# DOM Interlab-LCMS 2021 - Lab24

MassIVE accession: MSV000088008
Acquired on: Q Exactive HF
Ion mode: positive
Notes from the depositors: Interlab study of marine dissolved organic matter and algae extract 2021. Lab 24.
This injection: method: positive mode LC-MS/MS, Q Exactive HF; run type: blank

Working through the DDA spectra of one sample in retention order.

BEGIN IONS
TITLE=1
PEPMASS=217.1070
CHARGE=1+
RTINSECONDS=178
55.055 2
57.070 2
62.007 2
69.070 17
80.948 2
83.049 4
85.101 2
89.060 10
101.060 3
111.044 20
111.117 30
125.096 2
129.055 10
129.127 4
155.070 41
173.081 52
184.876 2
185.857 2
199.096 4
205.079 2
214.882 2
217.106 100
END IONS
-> C10H17O5+; most likely C10H16O5 as [M+H]+. No structure assigned.
Peak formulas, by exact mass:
  55.055 = C4H7+
  69.070 = C5H9+
  83.049 = C5H7O+
  85.101 = C6H13+
  89.060 = C4H9O2+
  101.060 = C5H9O2+
  111.044 = C6H7O2+
  111.117 = C8H15+
  129.055 = C6H9O3+
  129.127 = C8H17O+
  155.070 = C8H11O3+
  173.081 = C8H13O4+
  199.096 = C10H15O4+
  217.106 = C10H17O5+ precursor
Possible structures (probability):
  Lactone G (AA-DEG), O=C1CCCCC(=O)OCCOCCO1 as [M+H]+ (48%)
  bis(2-hydroxyethyl) hexanedioate, O=C(CCCCC(=O)OCCO)OCCO as [M+H-H2O]+ (8%)
  other (44%)

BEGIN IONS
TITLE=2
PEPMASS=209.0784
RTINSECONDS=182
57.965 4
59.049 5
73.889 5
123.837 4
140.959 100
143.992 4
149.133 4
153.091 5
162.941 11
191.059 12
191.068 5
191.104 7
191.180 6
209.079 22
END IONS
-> Unknown.

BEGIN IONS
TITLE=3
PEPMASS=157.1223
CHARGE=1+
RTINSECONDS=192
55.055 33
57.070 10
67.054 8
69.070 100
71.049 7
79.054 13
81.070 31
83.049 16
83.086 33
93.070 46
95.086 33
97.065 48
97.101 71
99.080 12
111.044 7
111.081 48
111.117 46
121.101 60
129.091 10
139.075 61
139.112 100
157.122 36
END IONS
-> C9H17O2+; most likely C9H16O2 as [M+H]+. No structure assigned. Class: Lactones.
Peak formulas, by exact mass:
  55.055 = C4H7+
  57.070 = C4H9+
  67.054 = C5H7+
  69.070 = C5H9+
  71.049 = C4H7O+
  79.054 = C6H7+
  81.070 = C6H9+
  83.049 = C5H7O+
  83.086 = C6H11+
  93.070 = C7H9+
  95.086 = C7H11+
  97.065 = C6H9O+
  97.101 = C7H13+
  99.080 = C6H11O+
  111.081 = C7H11O+
  111.117 = C8H15+
  121.101 = C9H13+
  129.091 = C7H13O2+
  139.112 = C9H15O+
  157.122 = C9H17O2+ precursor
Possible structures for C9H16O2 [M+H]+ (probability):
  Hept-trans-2-en-1-yl acetate, CCCCC=CCOC(C)=O (3%)
  hex-2-en-1-yl propanoate, CCCC=CCOC(=O)CC (3%)
  Delta-nonalactone, CCCCC1CCCC(=O)O1 (3%)
  Allyl hexanoate, C=CCOC(=O)CCCCC (3%)
  other (88%)

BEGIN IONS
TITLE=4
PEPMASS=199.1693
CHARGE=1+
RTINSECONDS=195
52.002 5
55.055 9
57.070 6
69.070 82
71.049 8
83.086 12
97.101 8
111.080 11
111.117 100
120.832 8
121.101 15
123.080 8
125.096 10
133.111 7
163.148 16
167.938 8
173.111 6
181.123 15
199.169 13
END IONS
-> Ion formula C12H23O2+; adduct and structure open.
Peak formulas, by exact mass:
  55.055 = C4H7+
  57.070 = C4H9+
  69.070 = C5H9+
  71.049 = C4H7O+
  83.086 = C6H11+
  97.101 = C7H13+
  111.080 = C7H11O+
  111.117 = C8H15+
  121.101 = C9H13+
  125.096 = C8H13O+
  163.148 = C12H19+
  199.169 = C12H23O2+ precursor
Possible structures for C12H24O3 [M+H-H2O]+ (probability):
  CC(C)C(=O)OCC(C)(C)C(O)C(C)C (15%)
  other (85%)

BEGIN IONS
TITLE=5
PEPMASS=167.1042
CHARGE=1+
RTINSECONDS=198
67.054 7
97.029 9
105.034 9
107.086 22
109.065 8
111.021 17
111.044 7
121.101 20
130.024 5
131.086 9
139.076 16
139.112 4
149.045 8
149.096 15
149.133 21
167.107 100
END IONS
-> Ion formula C10H15O2+; adduct and structure open.
Peak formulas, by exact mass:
  67.054 = C5H7+
  97.029 = C5H5O2+
  105.034 = C7H5O+
  107.086 = C8H11+
  109.065 = C7H9O+
  111.044 = C6H7O2+
  121.101 = C9H13+
  131.086 = C10H11+
  139.076 = C8H11O2+
  139.112 = C9H15O+
  149.096 = C10H13O+
  167.107 = C10H15O2+ precursor

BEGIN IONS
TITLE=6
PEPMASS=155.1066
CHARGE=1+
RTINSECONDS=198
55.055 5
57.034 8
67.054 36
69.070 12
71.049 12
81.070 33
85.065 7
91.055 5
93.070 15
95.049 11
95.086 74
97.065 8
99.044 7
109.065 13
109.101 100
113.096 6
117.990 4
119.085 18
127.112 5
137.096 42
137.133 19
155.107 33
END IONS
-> C9H15O2+; most likely C9H14O2 as [M+H]+. No structure assigned.
Peak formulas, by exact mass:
  55.055 = C4H7+
  57.034 = C3H5O+
  67.054 = C5H7+
  69.070 = C5H9+
  71.049 = C4H7O+
  81.070 = C6H9+
  85.065 = C5H9O+
  91.055 = C7H7+
  93.070 = C7H9+
  95.049 = C6H7O+
  95.086 = C7H11+
  97.065 = C6H9O+
  99.044 = C5H7O2+
  109.065 = C7H9O+
  109.101 = C8H13+
  113.096 = C7H13O+
  119.085 = C9H11+
  127.112 = C8H15O+
  137.096 = C9H13O+
  155.107 = C9H15O2+ precursor
Possible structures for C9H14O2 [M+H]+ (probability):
  5-pent-1-enyloxolan-2-one, CCCC=CC1CCC(=O)O1 (18%)
  other (82%)

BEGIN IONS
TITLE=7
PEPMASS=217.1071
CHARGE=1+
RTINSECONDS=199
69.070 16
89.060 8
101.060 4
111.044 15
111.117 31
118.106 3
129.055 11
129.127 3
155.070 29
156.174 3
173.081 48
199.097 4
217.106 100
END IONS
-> C10H17O5+; most likely C10H16O5 as [M+H]+. No structure assigned.
Peak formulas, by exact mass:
  69.070 = C5H9+
  89.060 = C4H9O2+
  101.060 = C5H9O2+
  111.044 = C6H7O2+
  111.117 = C8H15+
  129.055 = C6H9O3+
  129.127 = C8H17O+
  155.070 = C8H11O3+
  173.081 = C8H13O4+
  199.097 = C10H15O4+
  217.106 = C10H17O5+ precursor
Possible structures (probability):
  Lactone G (AA-DEG), O=C1CCCCC(=O)OCCOCCO1 as [M+H]+ (48%)
  bis(2-hydroxyethyl) hexanedioate, O=C(CCCCC(=O)OCCO)OCCO as [M+H-H2O]+ (8%)
  other (44%)

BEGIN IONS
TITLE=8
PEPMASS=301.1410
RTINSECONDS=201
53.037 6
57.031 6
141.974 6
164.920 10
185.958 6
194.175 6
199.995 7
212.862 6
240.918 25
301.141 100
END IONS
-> Not annotated.

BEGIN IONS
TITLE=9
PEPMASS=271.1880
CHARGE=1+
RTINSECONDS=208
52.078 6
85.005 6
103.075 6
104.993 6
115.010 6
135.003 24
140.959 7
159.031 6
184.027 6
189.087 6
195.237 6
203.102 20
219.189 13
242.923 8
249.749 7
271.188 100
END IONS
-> Unknown.

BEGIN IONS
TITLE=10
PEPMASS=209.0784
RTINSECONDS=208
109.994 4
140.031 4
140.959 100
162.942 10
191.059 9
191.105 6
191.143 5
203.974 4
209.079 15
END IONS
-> Unknown.

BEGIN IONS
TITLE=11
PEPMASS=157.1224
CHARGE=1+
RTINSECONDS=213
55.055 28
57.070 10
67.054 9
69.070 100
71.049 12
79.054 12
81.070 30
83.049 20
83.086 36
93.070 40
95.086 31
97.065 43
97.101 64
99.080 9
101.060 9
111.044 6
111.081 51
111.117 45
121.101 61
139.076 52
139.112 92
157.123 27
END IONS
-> C9H17O2+; most likely C9H16O2 as [M+H]+. No structure assigned. Class: Lactones.
Peak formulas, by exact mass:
  55.055 = C4H7+
  57.070 = C4H9+
  67.054 = C5H7+
  69.070 = C5H9+
  71.049 = C4H7O+
  79.054 = C6H7+
  81.070 = C6H9+
  83.049 = C5H7O+
  83.086 = C6H11+
  93.070 = C7H9+
  95.086 = C7H11+
  97.065 = C6H9O+
  97.101 = C7H13+
  99.080 = C6H11O+
  101.060 = C5H9O2+
  111.081 = C7H11O+
  111.117 = C8H15+
  121.101 = C9H13+
  139.112 = C9H15O+
  157.123 = C9H17O2+ precursor
Possible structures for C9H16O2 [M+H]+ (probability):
  Delta-nonalactone, CCCCC1CCCC(=O)O1 (10%)
  Allyl hexanoate, C=CCOC(=O)CCCCC (8%)
  Hept-trans-2-en-1-yl acetate, CCCCC=CCOC(C)=O (6%)
  8-ethyloxocan-2-one, CCC1CCCCCC(=O)O1 (6%)
  -Nonanolactone, CCCCCC1CCC(=O)O1 (5%)
  other (65%)

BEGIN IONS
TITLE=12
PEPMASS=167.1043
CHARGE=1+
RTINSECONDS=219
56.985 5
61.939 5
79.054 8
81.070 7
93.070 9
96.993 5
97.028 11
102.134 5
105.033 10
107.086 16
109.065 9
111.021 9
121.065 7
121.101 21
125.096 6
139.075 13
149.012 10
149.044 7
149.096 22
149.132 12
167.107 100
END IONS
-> Ion formula C10H15O2+; adduct and structure open.
Peak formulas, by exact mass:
  79.054 = C6H7+
  81.070 = C6H9+
  93.070 = C7H9+
  97.028 = C5H5O2+
  105.033 = C7H5O+
  107.086 = C8H11+
  109.065 = C7H9O+
  121.065 = C8H9O+
  121.101 = C9H13+
  125.096 = C8H13O+
  139.075 = C8H11O2+
  149.096 = C10H13O+
  167.107 = C10H15O2+ precursor
